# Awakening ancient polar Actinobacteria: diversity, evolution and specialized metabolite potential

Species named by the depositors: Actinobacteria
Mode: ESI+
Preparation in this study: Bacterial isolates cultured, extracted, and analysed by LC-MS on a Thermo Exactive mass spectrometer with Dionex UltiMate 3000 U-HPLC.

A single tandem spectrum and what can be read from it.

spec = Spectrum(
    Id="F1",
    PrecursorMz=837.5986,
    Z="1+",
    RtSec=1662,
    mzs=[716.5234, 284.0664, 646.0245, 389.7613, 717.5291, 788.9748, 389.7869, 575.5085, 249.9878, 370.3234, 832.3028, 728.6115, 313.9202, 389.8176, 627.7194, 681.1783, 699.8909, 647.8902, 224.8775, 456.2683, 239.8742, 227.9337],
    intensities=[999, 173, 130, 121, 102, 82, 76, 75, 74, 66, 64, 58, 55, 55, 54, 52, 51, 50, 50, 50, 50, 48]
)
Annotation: Unknown.
